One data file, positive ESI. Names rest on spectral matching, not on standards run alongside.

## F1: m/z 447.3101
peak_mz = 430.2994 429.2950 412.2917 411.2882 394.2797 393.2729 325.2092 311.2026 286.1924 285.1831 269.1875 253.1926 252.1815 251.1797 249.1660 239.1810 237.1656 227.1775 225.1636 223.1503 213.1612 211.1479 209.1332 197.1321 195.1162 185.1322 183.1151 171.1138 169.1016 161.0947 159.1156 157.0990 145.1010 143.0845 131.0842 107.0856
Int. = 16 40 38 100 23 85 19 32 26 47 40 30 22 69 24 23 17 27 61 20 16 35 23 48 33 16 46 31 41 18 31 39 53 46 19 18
label = - - - [C27H39O3+ (loss of 2 H2O)] - - - - [C19H26O2+•] [C19H25O2+] [C19H25O+] [C19H25+] - - - - - [C17H23+] [C17H21+] - - [C16H19+] [C16H17+] [C15H17+] [C15H15+] [C14H17+] [C14H15+] - [C13H13+] [C11H13O+] [C12H15+] - [C11H13+] [C11H11+] [C10H11+] [C8H11+]
Annotation: The ion is C27H43O5+. Likely class: Steroids and steroid derivatives. Retention time: 4.7 min.

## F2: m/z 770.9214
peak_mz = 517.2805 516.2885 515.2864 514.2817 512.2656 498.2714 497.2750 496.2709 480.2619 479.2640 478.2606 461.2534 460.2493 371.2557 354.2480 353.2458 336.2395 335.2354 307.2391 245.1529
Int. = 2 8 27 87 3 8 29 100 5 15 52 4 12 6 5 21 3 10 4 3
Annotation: No annotation. Retention time: 3.9 min.

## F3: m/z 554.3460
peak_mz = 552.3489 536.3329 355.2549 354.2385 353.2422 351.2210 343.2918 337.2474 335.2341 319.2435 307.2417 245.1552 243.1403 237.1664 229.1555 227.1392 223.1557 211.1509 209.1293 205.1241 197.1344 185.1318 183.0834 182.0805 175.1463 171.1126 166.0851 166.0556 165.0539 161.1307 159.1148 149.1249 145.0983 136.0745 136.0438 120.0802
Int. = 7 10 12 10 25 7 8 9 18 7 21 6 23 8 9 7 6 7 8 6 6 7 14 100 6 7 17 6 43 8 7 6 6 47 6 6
label = - [C33H46NO5+ (loss of H2O)] - - - - - - [C24H31O+] - [C23H31+] - - - - - - - - - - [C14H17+] - [C9H12NO3+] [C13H19+] - [C9H12NO2+] - [C9H9O3+] - - - - [C8H10NO+] - [C8H10N+]
Annotation: The ion is C33H48NO6+. Likely class: Steroids and steroid derivatives. Retention time: 5.0 min.

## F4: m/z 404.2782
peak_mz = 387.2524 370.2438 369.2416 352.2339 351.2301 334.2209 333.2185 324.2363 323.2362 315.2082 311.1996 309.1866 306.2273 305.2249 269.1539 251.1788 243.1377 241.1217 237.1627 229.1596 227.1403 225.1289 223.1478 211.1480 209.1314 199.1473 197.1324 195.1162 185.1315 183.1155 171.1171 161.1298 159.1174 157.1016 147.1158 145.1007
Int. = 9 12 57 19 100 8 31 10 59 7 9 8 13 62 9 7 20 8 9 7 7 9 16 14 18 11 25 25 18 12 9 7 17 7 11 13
label = [C24H35O4+ (loss of NH3)] - [C24H33O3+ (loss of H2O + NH3)] - [C24H31O2+ (loss of 2 H2O + NH3)] - [C24H29O+ (loss of H9NO3)] - [C23H31O+ (loss of CH7NO3)] [C24H27+ (loss of H11NO4)] [C21H27O2+ (loss of C3H11NO2)] - - [C23H29+ (loss of CH9NO4)] - - [C16H19O2+] - - - - - - [C16H19+] [C16H17+] [C15H19+] [C15H17+] [C15H15+] [C14H17+] [C14H15+] [C13H15+] - [C12H15+] [C12H13+] [C11H15+] [C11H13+]
Annotation: The ion is C24H38NO4+. Likely class: Steroids and steroid derivatives. Retention time: 4.0 min.

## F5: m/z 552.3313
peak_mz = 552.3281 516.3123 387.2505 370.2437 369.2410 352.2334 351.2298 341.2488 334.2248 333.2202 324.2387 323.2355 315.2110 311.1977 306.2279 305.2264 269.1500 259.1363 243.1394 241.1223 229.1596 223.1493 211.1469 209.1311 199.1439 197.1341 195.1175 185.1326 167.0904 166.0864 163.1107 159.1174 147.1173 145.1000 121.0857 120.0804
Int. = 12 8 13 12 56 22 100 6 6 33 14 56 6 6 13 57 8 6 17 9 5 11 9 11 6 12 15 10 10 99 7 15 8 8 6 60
label = [precursor] [C33H42NO4+ (loss of 2 H2O)] [C24H35O4+] - [C24H33O3+] - [C24H31O2+] - - [C24H29O+] - [C23H31O+] [C24H27+] [C21H27O2+] - [C23H29+] - - - [C16H17O2+] - - [C16H19+] [C16H17+] - - [C15H15+] [C14H17+] - [C9H12NO2+] [C11H15O+] - [C11H15+] [C11H13+] - [C8H10N+]
Annotation: Likely formula C33H45NO6 ([M+H]+, ion C33H46NO6+). Likely class: Steroids and steroid derivatives. Retention time: 4.8 min.
Candidates for C33H45NO6 [M+H]+, with the chance of each: CC(CCC(=O)NC(Cc1ccccc1)C(=O)O)C1CCC2C3C(=O)CC4CC(O)CCC4(C)C3CC(=O)C12C (in silico), p=0.20; other, p=0.80

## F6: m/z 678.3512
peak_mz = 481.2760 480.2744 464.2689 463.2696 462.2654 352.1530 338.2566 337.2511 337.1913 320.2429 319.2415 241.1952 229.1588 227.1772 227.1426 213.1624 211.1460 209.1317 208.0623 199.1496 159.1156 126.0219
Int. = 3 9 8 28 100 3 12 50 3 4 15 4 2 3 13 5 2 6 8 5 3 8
label = - - - - [C22H40NO9+] - - [C24H33O+] - - [C24H31+] - - - [C16H19O+] [C16H21+] - [C16H17+] [C7H14NO4S+] [C12H23S+] - [C2H8NO3S+]
Annotation: Likely formula C32H55NO12S ([M+H]+, ion C32H56NO12S+). Likely class: Steroids and steroid derivatives. Retention time: 4.0 min.
Candidates for C32H55NO12S [M+H]+, with the chance of each: CC(CCC(=O)NCCS(=O)(=O)O)C1CCC2C3C(O)CC4CC(OC5OC(CO)C(O)C(O)C5O)CCC4(C)C3CC(O)C12C, p=0.43; other, p=0.57

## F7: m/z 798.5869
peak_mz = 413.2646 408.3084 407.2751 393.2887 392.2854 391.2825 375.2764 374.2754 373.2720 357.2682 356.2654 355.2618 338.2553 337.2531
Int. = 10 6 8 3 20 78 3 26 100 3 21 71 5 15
label = [C26H37O4+] [C24H42NO4+] [C24H39O5+] - - [C24H39O4+] - - [C24H37O3+] - - [C24H35O2+] - [C24H33O+]
Annotation: The ion is C48H80NO8+. This ion alone may not settle the call. Retention time: 5.3 min.

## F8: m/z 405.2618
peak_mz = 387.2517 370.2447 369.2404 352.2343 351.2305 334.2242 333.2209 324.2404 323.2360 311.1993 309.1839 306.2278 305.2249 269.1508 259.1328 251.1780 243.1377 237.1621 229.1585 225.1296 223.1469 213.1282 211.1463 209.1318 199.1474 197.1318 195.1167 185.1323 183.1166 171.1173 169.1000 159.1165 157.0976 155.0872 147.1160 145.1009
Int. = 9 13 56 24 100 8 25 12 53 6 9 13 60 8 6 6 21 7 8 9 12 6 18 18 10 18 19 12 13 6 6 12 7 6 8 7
label = [C24H35O4+ (loss of H2O)] - [C24H33O3+ (loss of 2 H2O)] - [C24H31O2+ (loss of 3 H2O)] - [C24H29O+ (loss of H8O4)] - [C23H31O+ (loss of CH6O4)] [C21H27O2+ (loss of C3H10O3)] [C21H25O2+ (loss of C3H12O3)] - [C23H29+] - [C16H19O3+] - [C16H19O2+] - [C16H21O+] - - - [C16H19+] [C16H17+] [C15H19+] [C15H17+] [C15H15+] [C14H17+] [C14H15+] [C13H15+] [C13H13+] [C12H15+] - - [C11H15+] [C11H13+]
Annotation: [M+H]+ of 3a-7,12-diketo-cholanic-acid (C24H36O5); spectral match. CC(CCC(=O)O)C1CCC2C3C(=O)CC4CC(O)CCC4(C)C3CC(=O)C12C. Compound class: Lipids and lipid-like molecules / Steroids and steroid derivatives. Retention time: 4.4 min.

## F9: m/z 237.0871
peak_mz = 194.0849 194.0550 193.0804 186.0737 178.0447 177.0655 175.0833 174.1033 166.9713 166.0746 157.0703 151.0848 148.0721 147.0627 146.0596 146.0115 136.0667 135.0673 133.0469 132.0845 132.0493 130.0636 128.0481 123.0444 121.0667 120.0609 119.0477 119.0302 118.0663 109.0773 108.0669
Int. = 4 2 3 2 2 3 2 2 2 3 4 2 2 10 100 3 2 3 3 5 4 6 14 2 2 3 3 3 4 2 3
label = - - - - - - - - - - - - - - [C9H8NO+ (loss of C2H5NO3)] - - - - - - [C9H8N+] [C9H6N+] - - - - - - - -
Annotation: Likely formula C11H12N2O4 ([M+H]+, ion C11H13N2O4+). Retention time: 0.4 min.
Candidates for C11H12N2O4 [M+H]+, with the chance of each: 3-(3-hydroxy-2-oxo-2,3-dihydro-1H-indol-3-yl)-alanine, NC(CC1(O)C(=O)Nc2ccccc21)C(=O)O, p=0.31; O=C(O)C1CC2c3ccccc3N(O)C2(O)N1, p=0.11; 2-amino-3-(3,4-dihydroxyindol-3-yl)propanoic acid, NC(CC1(O)C=Nc2cccc(O)c21)C(=O)O, p=0.04; other, p=0.54

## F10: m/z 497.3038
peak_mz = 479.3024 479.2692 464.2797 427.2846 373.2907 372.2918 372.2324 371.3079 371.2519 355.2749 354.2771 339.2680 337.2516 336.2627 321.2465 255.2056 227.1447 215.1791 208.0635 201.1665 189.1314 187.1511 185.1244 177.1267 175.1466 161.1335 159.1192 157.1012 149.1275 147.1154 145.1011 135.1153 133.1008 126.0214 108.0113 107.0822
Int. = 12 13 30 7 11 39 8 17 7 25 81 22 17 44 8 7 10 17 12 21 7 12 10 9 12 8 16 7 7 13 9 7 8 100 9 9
label = - [C26H41NO5S+•] - [C24H43O4S+ (loss of C2H2N2O)] [C25H41S+] [C21H42NO2S+] [C23H34NOS+] - - - [C24H36NO+] - - - [C17H37O3S+] [C14H27N2O2+] [C13H23OS+] [C16H23+] [C7H14NO4S+] [C12H25S+] [C10H21OS+] [C11H23S+] - [C12H17O+] [C13H19+] - [C9H19S+] [C12H13+] [C6H17N2O2+] [C11H15+] [C11H13+] [C10H15+] [C10H13+] [C2H8NO3S+] [C2H6NO2S+] [C3H11N2O2+]
Annotation: The ion is C26H45N2O5S+. Likely class: Steroids and steroid derivatives. Retention time: 5.1 min.

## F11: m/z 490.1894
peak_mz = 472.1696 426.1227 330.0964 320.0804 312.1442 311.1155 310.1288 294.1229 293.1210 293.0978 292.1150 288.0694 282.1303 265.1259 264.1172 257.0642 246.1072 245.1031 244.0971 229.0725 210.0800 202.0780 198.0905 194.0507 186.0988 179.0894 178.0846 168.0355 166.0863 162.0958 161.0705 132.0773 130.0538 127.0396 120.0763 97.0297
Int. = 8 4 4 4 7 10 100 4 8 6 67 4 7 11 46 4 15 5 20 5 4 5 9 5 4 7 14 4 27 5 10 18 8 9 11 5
label = - - - [C8H18NO12+] [C15H22NO6+] - [C15H20NO6+] - - - - [C11H14NO8+] - [C11H21O7+] - [C11H13O7+] - - [C14H14NO3+] - - - [C13H12NO+] - - - [C10H12NO2+] - [C9H12NO2+] - - - - [C6H7O3+] - -
Annotation: Likely formula C21H31NO12 ([M+H]+, ion C21H32NO12+). Likely class: Carboxylic acids and derivatives. Retention time: 0.6 min.
Candidates for C21H31NO12 [M+H]+, with the chance of each: O=C(O)C(Cc1ccccc1)NCC1(O)OCC(O)C(OC2OC(CO)C(O)C(O)C2O)C1O, p=0.24; O=C(O)C(Cc1ccccc1)NCC1(O)OC(CO)C(OC2OC(CO)C(O)C(O)C2O)C1O (in silico), p=0.06; other, p=0.70

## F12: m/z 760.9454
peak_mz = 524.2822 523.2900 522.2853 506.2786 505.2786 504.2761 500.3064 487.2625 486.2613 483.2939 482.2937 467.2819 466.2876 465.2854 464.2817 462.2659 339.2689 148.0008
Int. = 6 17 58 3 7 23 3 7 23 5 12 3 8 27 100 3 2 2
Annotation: No confident match or formula. Retention time: 4.6 min.

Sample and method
Source given for the study: animalia
MS platform: maXis
Preparation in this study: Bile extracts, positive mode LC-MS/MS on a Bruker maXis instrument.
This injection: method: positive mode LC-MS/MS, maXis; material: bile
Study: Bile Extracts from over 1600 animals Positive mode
